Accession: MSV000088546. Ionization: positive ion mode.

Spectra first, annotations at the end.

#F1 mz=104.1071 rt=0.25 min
104.107	100	C5H14NO+ (precursor)
60.081	16	C3H10N+ loss of C2H4O
60.045	3	C2H6NO+ loss of C3H8
59.069	1
58.066	19	C3H8N+ loss of C2H6O
#F2 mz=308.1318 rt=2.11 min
308.132	79	C16H22NO3S+ (precursor)
264.106	12	C14H18NO2S+ loss of C2H4O
221.063	16	C12H13O2S+ loss of C4H9NO
177.037	29	C10H9OS+
161.042	100	C10H9S+
130.087	12	C6H12NO2+
86.060	15	C4H8NO+
74.060	12	C3H8NO+
72.081	12	C4H10N+
70.066	14	C4H8N+
#F3 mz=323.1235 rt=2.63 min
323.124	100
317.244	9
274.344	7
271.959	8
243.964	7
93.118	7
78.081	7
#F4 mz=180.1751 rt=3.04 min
180.175	29	C12H22N+ (precursor)
164.152	14
163.148	100	C12H19+ loss of NH3
139.964	1
129.979	1
123.081	2
111.969	5
107.086	5	C8H11+ loss of C4H11N
#F5 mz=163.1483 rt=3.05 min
163.148	100	C12H19+ (precursor)
140.030	14
139.983	41
121.102	12	C9H13+ loss of C3H6
107.086	73	C8H11+ loss of C4H8
105.070	11	C8H9+ loss of C4H10
93.070	15	C7H9+ loss of C5H10
89.060	41
57.070	31	C4H9+
55.055	17	C4H7+
#F6 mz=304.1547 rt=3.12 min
304.155	24	C17H22NO4+ (precursor)
287.148	21
286.144	100	C17H20NO3+ loss of H2O
271.120	6
243.102	5	C15H15O3+ loss of C2H7NO
215.107	31	C14H15O2+ loss of C3H7NO2
176.084	5
151.076	11	C9H11O2+
96.045	7	C5H6NO+
90.977	19
#F7 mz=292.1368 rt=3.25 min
292.137	100	C16H22NO2S+ (precursor)
163.038	1
162.046	6
161.042	54	C10H9S+ (piece *CCc1ccc2sccc2c1)
128.062	3
117.070	1	C9H9+
115.095	2
114.092	29	C6H12NO+ (piece *CCCN1CC(O)C1)
86.060	6	C4H8NO+ (piece *CN1CC(O)C1)
70.065	2	C4H8N+
#F8 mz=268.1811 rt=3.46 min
268.181	100	C17H22N3+ (precursor)
251.154	3	C17H19N2+ loss of NH3
147.092	4	C9H11N2+
131.069	2
130.066	16	C9H8N+
123.100	1
122.097	13	C8H12N+
94.065	1	C6H8N+
91.889	1
80.948	1
#F9 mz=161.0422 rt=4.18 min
161.042	100	C10H9S+ (precursor)
140.030	1
138.035	4
129.066	5
128.062	43	C10H8+•
117.070	14	C9H9+ loss of CS
115.055	1
113.964	1
84.960	2
72.045	1
#F10 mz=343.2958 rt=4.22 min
253.950	6
241.236	11
240.232	100	C15H30NO+
129.145	5
123.081	7	C8H11O+
90.977	12
90.075	6
85.029	6	C4H5O2+
82.945	6
80.948	11
#F11 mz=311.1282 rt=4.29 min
294.121	14
293.117	57	C19H17O3+ loss of H2O
251.070	41	C16H11O3+ loss of C3H8O
189.055	23	C11H9O3+
176.043	12
175.039	100	C10H7O3+
163.039	23	C9H7O3+
131.086	8	C10H11+
105.070	24	C8H9+
91.054	12	C7H7+
#F12 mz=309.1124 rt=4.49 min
309.112	8	C19H17O4+ (precursor)
291.102	2
252.074	13
251.070	60	C16H11O3+ loss of C3H6O
191.034	4	C10H7O4+
164.042	10
163.039	100	C9H7O3+
148.084	2
147.081	21	C10H11O+
129.070	2
#F13 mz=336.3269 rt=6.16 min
319.300	44	C22H39O+ loss of NH3
121.102	37	C9H13+
109.101	75	C8H13+
97.101	48	C7H13+
95.086	97	C7H11+
93.070	35	C7H9+
83.086	57	C6H11+
81.070	100	C6H9+
69.070	66	C5H9+
67.055	37	C5H7+
#F14 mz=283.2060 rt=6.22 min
283.206	32	C20H27O+ (precursor)
241.159	24	C17H21O+ loss of C3H6
214.131	19
213.128	100	C15H17O+ loss of C5H10
171.081	17	C12H11O+
91.889	13
90.977	22
83.086	34	C6H11+
80.948	72
55.055	29	C4H7+

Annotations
F1 (104.1071): Ion formula C5H14NO+; adduct and structure open. Class: Organonitrogen compounds.
F2 (308.1318): C16H22NO3S+; most likely C16H21NO3S as [M+H]+. No structure assigned.
F3 (323.1235): No annotation.
F4 (180.1751): Ion formula C12H22N+; adduct and structure open.
F5 (163.1483): Ion formula C12H19+; adduct and structure open.
F6 (304.1547): C17H22NO4+; most likely C17H21NO4 as [M+H]+. No structure assigned.
F7 (292.1368): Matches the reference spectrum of Edonerpic. Formula C16H21NO2S, ion [M+H]+, structure OC1CN(CCCOCCc2ccc3sccc3c2)C1.
F8 (268.1811): C17H22N3+; most likely C17H21N3 as [M+H]+. No structure assigned.
F9 (161.0422): C10H9S+; most likely C10H8S as [M+H]+. No structure assigned.
Candidates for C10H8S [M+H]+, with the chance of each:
  2-Naphthalenethiol, Sc1ccc2ccccc2c1 (0.25)
  3-phenylthiophene, c1ccc(-c2ccsc2)cc1 (0.06)
  2-phenylthiophene, c1ccc(-c2cccs2)cc1 (0.04)
  not listed (0.65)
F10 (343.2958): Ion formula C19H39N2O3+; adduct and structure open.
F11 (311.1282): Ion formula C19H19O4+; adduct and structure open.
F12 (309.1124): Ion formula C19H17O4+; adduct and structure open.
F13 (336.3269): Ion formula C22H42NO+; adduct and structure open.
F14 (283.2060): Ion formula C20H27O+; adduct and structure open.
Candidates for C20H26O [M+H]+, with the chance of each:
  CC(C)=CCCc1c(C)ccc2cc(C(C)C)c(O)cc12 (0.16)
  5,5,9-trimethyl-3-propan-2-yl-7,8-dihydro-6H-anthracen-2-ol, Cc1c2c(cc3cc(C(C)C)c(O)cc13)C(C)(C)CCC2 (0.11)
  not listed (0.73)
